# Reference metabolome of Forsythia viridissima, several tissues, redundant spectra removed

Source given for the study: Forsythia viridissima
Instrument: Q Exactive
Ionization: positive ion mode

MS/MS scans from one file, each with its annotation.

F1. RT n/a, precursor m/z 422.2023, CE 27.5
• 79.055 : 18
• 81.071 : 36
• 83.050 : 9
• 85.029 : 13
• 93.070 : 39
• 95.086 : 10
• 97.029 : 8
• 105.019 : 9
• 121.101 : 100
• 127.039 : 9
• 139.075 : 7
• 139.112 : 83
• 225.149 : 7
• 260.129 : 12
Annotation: Ion C18H32NO10+, likely [M+NH4]+ of C18H28O10; structure open. Confidence 0.99.
Peak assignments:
  m/z 79.055 C6H7+
  m/z 81.071 C6H9+
  m/z 83.050 C5H7O+
  m/z 85.029 C4H5O2+
  m/z 93.070 C7H9+
  m/z 95.086 C7H11+
  m/z 97.029 C5H5O2+
  m/z 105.019 C3H5O4+
  m/z 121.101 C9H13+
  m/z 127.039 C6H7O3+
  m/z 139.075 C8H11O2+
  m/z 139.112 C9H15O+
  m/z 225.149 C13H21O3+ (C5H11NO7 lost)
  m/z 260.129 C15H18NO3+ (C3H14O7 lost)

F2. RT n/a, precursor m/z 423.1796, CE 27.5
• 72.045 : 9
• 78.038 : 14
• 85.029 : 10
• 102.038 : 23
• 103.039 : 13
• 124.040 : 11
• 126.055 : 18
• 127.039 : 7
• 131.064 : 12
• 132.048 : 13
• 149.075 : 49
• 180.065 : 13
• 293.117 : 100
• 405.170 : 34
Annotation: Ion C17H31N2O8S+, likely [M+H]+ of C17H30N2O8S; structure open. Confidence 0.97.
Peak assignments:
  m/z 72.045 C3H6NO+
  m/z 78.038 C2H8NS+
  m/z 85.029 C4H5O2+
  m/z 102.038 C4H8NS+
  m/z 103.039 C4H7O3+
  m/z 124.040 C6H6NO2+
  m/z 126.055 C6H8NO2+
  m/z 127.039 C6H7O3+
  m/z 131.064 C5H11N2S+
  m/z 132.048 C5H10NOS+
  m/z 149.075 C5H13N2OS+
  m/z 180.065 C9H10NO3+
  m/z 293.117 C11H21N2O5S+ (C6H10O3 lost)
  m/z 405.170 C17H29N2O7S+ (H2O lost)
Ranked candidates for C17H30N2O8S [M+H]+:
  11% CC(C)(CO)C(O)C(=O)NCCC(=O)NCCSC(=O)CC(O)CCC(=O)O
  5% CC(O)(CC(=O)O)CC(=O)SCCNC(=O)CCNC(=O)C(O)C(C)(C)CO (in silico)
  84% not listed

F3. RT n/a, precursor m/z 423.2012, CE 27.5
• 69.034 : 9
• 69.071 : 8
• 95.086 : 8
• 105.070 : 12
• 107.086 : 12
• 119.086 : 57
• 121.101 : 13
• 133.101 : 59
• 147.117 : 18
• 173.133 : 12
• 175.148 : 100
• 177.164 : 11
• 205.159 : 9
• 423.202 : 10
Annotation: The ion is C22H31O8+. Confidence 0.97.
Peak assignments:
  m/z 69.034 C4H5O+
  m/z 69.071 C5H9+
  m/z 95.086 C7H11+
  m/z 105.070 C8H9+
  m/z 107.086 C8H11+
  m/z 119.086 C9H11+
  m/z 121.101 C9H13+
  m/z 133.101 C10H13+
  m/z 147.117 C11H15+
  m/z 173.133 C13H17+
  m/z 175.148 C13H19+
  m/z 177.164 C13H21+
  m/z 205.159 C14H21O+
  m/z 423.202 C22H31O8+ (precursor)

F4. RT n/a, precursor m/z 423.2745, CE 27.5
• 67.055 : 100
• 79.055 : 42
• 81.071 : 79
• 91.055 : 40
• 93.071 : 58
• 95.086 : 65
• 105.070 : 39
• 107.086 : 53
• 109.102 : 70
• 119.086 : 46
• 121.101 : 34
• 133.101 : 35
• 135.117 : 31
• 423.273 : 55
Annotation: The ion is C24H39O6+. Confidence 0.99.
Peak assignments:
  m/z 67.055 C5H7+
  m/z 79.055 C6H7+
  m/z 81.071 C6H9+
  m/z 91.055 C7H7+
  m/z 93.071 C7H9+
  m/z 95.086 C7H11+
  m/z 105.070 C8H9+
  m/z 107.086 C8H11+
  m/z 109.102 C8H13+
  m/z 119.086 C9H11+
  m/z 121.101 C9H13+
  m/z 133.101 C10H13+
  m/z 135.117 C10H15+
  m/z 423.273 C24H39O6+ (precursor)

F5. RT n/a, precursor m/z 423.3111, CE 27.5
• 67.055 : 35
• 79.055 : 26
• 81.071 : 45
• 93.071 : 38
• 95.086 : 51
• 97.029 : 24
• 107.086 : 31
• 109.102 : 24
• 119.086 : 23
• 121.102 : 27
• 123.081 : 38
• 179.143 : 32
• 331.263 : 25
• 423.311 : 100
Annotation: The ion is C25H43O5+. Confidence 0.98.
Peak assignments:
  m/z 67.055 C5H7+
  m/z 79.055 C6H7+
  m/z 81.071 C6H9+
  m/z 93.071 C7H9+
  m/z 95.086 C7H11+
  m/z 97.029 C5H5O2+
  m/z 107.086 C8H11+
  m/z 109.102 C8H13+
  m/z 119.086 C9H11+
  m/z 121.102 C9H13+
  m/z 123.081 C8H11O+
  m/z 179.143 C12H19O+
  m/z 331.263 C22H35O2+ (C3H8O3 lost)
  m/z 423.311 C25H43O5+ (precursor)

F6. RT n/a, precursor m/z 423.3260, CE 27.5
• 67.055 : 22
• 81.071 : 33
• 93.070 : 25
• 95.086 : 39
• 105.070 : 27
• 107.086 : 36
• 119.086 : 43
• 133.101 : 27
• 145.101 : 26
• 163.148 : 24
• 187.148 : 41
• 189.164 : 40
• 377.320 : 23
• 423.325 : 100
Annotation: The ion is C29H43O2+. Class: Prenol lipids. Confidence 1.00.
Peak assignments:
  m/z 67.055 C5H7+
  m/z 81.071 C6H9+
  m/z 93.070 C7H9+
  m/z 95.086 C7H11+
  m/z 105.070 C8H9+
  m/z 107.086 C8H11+
  m/z 119.086 C9H11+
  m/z 133.101 C10H13+
  m/z 145.101 C11H13+
  m/z 163.148 C12H19+
  m/z 187.148 C14H19+
  m/z 189.164 C14H21+
  m/z 377.320 C28H41+ (CH2O2 lost)
  m/z 423.325 C29H43O2+ (precursor)

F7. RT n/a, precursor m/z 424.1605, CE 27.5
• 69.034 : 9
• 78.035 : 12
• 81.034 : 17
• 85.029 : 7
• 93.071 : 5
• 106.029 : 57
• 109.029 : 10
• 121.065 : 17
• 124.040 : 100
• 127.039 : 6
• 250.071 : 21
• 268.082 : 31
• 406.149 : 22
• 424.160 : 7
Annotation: Ion C20H26NO9+, likely [M+H]+ of C20H25NO9; structure open. Confidence 0.84.
Peak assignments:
  m/z 69.034 C4H5O+
  m/z 78.035 C5H4N+
  m/z 81.034 C5H5O+
  m/z 85.029 C4H5O2+
  m/z 93.071 C7H9+
  m/z 106.029 C6H4NO+
  m/z 109.029 C6H5O2+
  m/z 121.065 C8H9O+
  m/z 124.040 C6H6NO2+
  m/z 127.039 C6H7O3+
  m/z 250.071 C12H12NO5+ (C8H14O4 lost)
  m/z 268.082 C12H14NO6+ (C8H12O3 lost)
  m/z 424.160 C20H26NO9+ (precursor)

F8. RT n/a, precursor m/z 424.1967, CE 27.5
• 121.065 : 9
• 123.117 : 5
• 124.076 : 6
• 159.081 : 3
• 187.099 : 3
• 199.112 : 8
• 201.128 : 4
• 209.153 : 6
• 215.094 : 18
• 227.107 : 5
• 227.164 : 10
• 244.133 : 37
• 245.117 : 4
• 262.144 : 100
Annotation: Ion C21H30NO8+, likely [M+H]+ of C21H29NO8; structure open. Confidence 0.93.
Peak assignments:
  m/z 121.065 C8H9O+
  m/z 123.117 C9H15+
  m/z 124.076 C7H10NO+
  m/z 199.112 C14H15O+
  m/z 201.128 C14H17O+
  m/z 209.153 C13H21O2+
  m/z 215.094 C13H13NO2+•
  m/z 227.107 C15H15O2+ (C6H15NO6 lost)
  m/z 227.164 C13H23O3+ (C8H7NO5 lost)
  m/z 244.133 C15H18NO2+ (C6H12O6 lost)
  m/z 262.144 C15H20NO3+ (C6H10O5 lost)

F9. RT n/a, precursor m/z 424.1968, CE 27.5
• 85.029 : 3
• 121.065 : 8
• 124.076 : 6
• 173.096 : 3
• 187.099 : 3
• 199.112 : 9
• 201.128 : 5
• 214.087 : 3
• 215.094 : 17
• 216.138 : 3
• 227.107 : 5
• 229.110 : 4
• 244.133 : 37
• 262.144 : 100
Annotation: Ion C21H30NO8+, likely [M+H]+ of C21H29NO8; structure open. Confidence 0.93.
Peak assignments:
  m/z 121.065 C8H9O+
  m/z 124.076 C7H10NO+
  m/z 199.112 C14H15O+
  m/z 201.128 C14H17O+
  m/z 215.094 C13H13NO2+•
  m/z 227.107 C15H15O2+ (C6H15NO6 lost)
  m/z 244.133 C15H18NO2+ (C6H12O6 lost)
  m/z 262.144 C15H20NO3+ (C6H10O5 lost)

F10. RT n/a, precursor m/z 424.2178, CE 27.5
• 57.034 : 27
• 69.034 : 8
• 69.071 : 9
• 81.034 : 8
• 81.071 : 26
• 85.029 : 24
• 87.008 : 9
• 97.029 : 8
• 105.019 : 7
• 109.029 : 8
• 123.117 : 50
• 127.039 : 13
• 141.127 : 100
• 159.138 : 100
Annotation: Ion C18H34NO10+, likely [M+NH4]+ of C18H30O10; structure open. Confidence 0.97.
Peak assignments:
  m/z 57.034 C3H5O+
  m/z 69.034 C4H5O+
  m/z 69.071 C5H9+
  m/z 81.034 C5H5O+
  m/z 81.071 C6H9+
  m/z 85.029 C4H5O2+
  m/z 87.008 C3H3O3+
  m/z 97.029 C5H5O2+
  m/z 105.019 C3H5O4+
  m/z 109.029 C6H5O2+
  m/z 123.117 C9H15+
  m/z 127.039 C6H7O3+
  m/z 141.127 C9H17O+
  m/z 159.138 C9H19O2+

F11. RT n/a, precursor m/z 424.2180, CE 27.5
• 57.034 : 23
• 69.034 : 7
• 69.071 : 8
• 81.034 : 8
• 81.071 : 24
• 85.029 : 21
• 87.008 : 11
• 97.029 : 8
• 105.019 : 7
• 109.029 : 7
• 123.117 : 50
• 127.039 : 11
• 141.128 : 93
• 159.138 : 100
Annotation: Ion C18H34NO10+, likely [M+NH4]+ of C18H30O10; structure open. Confidence 0.97.
Peak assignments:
  m/z 57.034 C3H5O+
  m/z 69.034 C4H5O+
  m/z 69.071 C5H9+
  m/z 81.034 C5H5O+
  m/z 81.071 C6H9+
  m/z 85.029 C4H5O2+
  m/z 87.008 C3H3O3+
  m/z 97.029 C5H5O2+
  m/z 105.019 C3H5O4+
  m/z 109.029 C6H5O2+
  m/z 123.117 C9H15+
  m/z 127.039 C6H7O3+
  m/z 141.128 C9H17O+
  m/z 159.138 C9H19O2+

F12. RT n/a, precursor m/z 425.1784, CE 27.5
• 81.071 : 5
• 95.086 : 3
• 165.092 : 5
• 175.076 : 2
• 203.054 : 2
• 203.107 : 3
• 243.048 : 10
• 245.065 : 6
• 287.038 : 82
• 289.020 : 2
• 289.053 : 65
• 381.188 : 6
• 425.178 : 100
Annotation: Ion C19H30NaO9+, likely [M+Na]+ of C19H30O9; structure open. Confidence 0.97.
Peak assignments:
  m/z 81.071 C6H9+
  m/z 165.092 C10H13O2+
  m/z 243.048 C8H12NaO7+ (C11H18O2 lost)
  m/z 245.065 C8H14NaO7+ (C11H16O2 lost)
  m/z 287.038 C9H12NaO9+ (C10H18 lost)
  m/z 289.053 C9H14NaO9+ (C10H16 lost)
  m/z 381.188 C18H30NaO7+ (CO2 lost)
  m/z 425.178 C19H30NaO9+ (precursor)
Ranked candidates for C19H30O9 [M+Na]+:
  49% C=CC(C)(CCC=C(C)C)OC1OC(COC(=O)CC(=O)O)C(O)C(O)C1O
  18% CC(C)=CCCC(C)=CCOC1OC(COC(=O)CC(=O)O)C(O)C(O)C1O
  33% not listed

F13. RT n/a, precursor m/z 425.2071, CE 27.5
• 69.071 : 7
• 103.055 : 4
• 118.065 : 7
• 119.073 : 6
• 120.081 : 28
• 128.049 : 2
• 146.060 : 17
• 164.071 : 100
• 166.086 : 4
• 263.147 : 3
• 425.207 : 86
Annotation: Ion C24H29N2O5+, likely [M+H]+ of C24H28N2O5; structure open. Class: Carboxylic acids and derivatives. Confidence 0.70.
Peak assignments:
  m/z 69.071 C5H9+
  m/z 118.065 C8H8N+
  m/z 120.081 C8H10N+
  m/z 146.060 C9H8NO+
  m/z 164.071 C9H10NO2+
  m/z 425.207 C24H29N2O5+ (precursor)

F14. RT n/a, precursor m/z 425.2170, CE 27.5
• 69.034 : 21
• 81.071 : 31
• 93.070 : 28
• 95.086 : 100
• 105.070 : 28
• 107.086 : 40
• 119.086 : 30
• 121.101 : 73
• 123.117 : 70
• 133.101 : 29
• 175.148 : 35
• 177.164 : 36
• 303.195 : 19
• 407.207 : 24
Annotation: Ion C22H33O8+, likely [M+H]+ of C22H32O8; structure open. Confidence 0.78.
Peak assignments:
  m/z 69.034 C4H5O+
  m/z 81.071 C6H9+
  m/z 93.070 C7H9+
  m/z 95.086 C7H11+
  m/z 105.070 C8H9+
  m/z 107.086 C8H11+
  m/z 119.086 C9H11+
  m/z 121.101 C9H13+
  m/z 123.117 C9H15+
  m/z 133.101 C10H13+
  m/z 175.148 C13H19+
  m/z 177.164 C13H21+
  m/z 303.195 C19H27O3+ (C3H6O5 lost)
  m/z 407.207 C22H31O7+ (H2O lost)

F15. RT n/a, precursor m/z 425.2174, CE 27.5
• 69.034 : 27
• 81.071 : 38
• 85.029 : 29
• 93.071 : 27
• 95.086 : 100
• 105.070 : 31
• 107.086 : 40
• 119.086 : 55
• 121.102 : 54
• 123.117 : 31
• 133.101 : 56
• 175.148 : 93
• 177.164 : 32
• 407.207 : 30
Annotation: The ion is C22H33O8+. Confidence 0.93.
Peak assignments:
  m/z 69.034 C4H5O+
  m/z 81.071 C6H9+
  m/z 85.029 C4H5O2+
  m/z 93.071 C7H9+
  m/z 95.086 C7H11+
  m/z 105.070 C8H9+
  m/z 107.086 C8H11+
  m/z 119.086 C9H11+
  m/z 121.102 C9H13+
  m/z 123.117 C9H15+
  m/z 133.101 C10H13+
  m/z 175.148 C13H19+
  m/z 177.164 C13H21+
  m/z 407.207 C22H31O7+ (H2O lost)

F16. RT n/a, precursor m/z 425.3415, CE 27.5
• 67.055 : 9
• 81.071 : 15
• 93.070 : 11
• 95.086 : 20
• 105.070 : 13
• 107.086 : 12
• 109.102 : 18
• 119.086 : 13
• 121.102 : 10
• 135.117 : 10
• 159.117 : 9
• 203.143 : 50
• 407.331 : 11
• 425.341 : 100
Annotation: The ion is C29H45O2+. Confidence 0.90.
Peak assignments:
  m/z 67.055 C5H7+
  m/z 81.071 C6H9+
  m/z 93.070 C7H9+
  m/z 95.086 C7H11+
  m/z 105.070 C8H9+
  m/z 107.086 C8H11+
  m/z 109.102 C8H13+
  m/z 119.086 C9H11+
  m/z 121.102 C9H13+
  m/z 135.117 C10H15+
  m/z 159.117 C12H15+
  m/z 203.143 C14H19O+
  m/z 407.331 C29H43O+ (H2O lost)
  m/z 425.341 C29H45O2+ (precursor)

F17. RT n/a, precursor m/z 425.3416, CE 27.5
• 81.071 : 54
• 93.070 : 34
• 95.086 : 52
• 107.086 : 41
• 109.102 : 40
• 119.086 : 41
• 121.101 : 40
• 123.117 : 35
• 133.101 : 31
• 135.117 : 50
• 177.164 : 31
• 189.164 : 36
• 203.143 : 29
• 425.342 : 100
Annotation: The ion is C29H45O2+. Confidence 0.99.
Peak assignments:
  m/z 81.071 C6H9+
  m/z 93.070 C7H9+
  m/z 95.086 C7H11+
  m/z 107.086 C8H11+
  m/z 109.102 C8H13+
  m/z 119.086 C9H11+
  m/z 121.101 C9H13+
  m/z 123.117 C9H15+
  m/z 133.101 C10H13+
  m/z 135.117 C10H15+
  m/z 177.164 C13H21+
  m/z 189.164 C14H21+
  m/z 203.143 C14H19O+
  m/z 425.342 C29H45O2+ (precursor)
Ranked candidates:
  10% CC(=O)C1CCC2(C=O)CCC3(C)C(CCC4C5(C)CCC(O)C(C)(C)C5CCC43C)C12 as [M+H-H2O]+
  7% C=C(C)C1CCC2(C=O)CCC3(C)C(CCC4C5(C)CCC(=O)C(C)C5CCC43C)C12 as [M+H]+
  83% not listed

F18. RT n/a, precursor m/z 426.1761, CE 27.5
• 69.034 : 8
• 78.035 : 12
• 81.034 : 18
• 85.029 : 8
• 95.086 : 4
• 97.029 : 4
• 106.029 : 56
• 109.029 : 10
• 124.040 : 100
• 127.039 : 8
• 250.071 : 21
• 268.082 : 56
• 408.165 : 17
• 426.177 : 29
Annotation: Ion C20H28NO9+, likely [M+H]+ of C20H27NO9; structure open. Confidence 0.84.
Peak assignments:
  m/z 69.034 C4H5O+
  m/z 78.035 C5H4N+
  m/z 81.034 C5H5O+
  m/z 85.029 C4H5O2+
  m/z 106.029 C6H4NO+
  m/z 109.029 C6H5O2+
  m/z 124.040 C6H6NO2+
  m/z 127.039 C6H7O3+
  m/z 250.071 C12H12NO5+ (C8H16O4 lost)
  m/z 268.082 C12H14NO6+ (C8H14O3 lost)
  m/z 408.165 C20H26NO8+ (H2O lost)
  m/z 426.177 C20H28NO9+ (precursor)

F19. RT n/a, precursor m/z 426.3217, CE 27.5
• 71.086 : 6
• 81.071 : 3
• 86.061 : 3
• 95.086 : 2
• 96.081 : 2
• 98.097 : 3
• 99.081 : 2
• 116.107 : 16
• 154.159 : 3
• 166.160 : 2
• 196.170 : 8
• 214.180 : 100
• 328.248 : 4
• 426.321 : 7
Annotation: Best ion formula, uncertain: C24H44NO5+. Confidence 0.78.
Peak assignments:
  m/z 71.086 C5H11+
  m/z 116.107 C6H14NO+
  m/z 196.170 C12H22NO+
  m/z 214.180 C12H24NO2+
  m/z 426.321 C24H44NO5+ (precursor)

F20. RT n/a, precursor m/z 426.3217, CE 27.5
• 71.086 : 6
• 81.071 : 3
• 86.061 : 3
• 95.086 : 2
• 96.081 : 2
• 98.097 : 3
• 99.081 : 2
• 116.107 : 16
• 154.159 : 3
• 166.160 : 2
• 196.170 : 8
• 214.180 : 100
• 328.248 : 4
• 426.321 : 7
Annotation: Best ion formula, uncertain: C24H44NO5+. Confidence 0.78.
Peak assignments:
  m/z 71.086 C5H11+
  m/z 116.107 C6H14NO+
  m/z 196.170 C12H22NO+
  m/z 214.180 C12H24NO2+
  m/z 426.321 C24H44NO5+ (precursor)
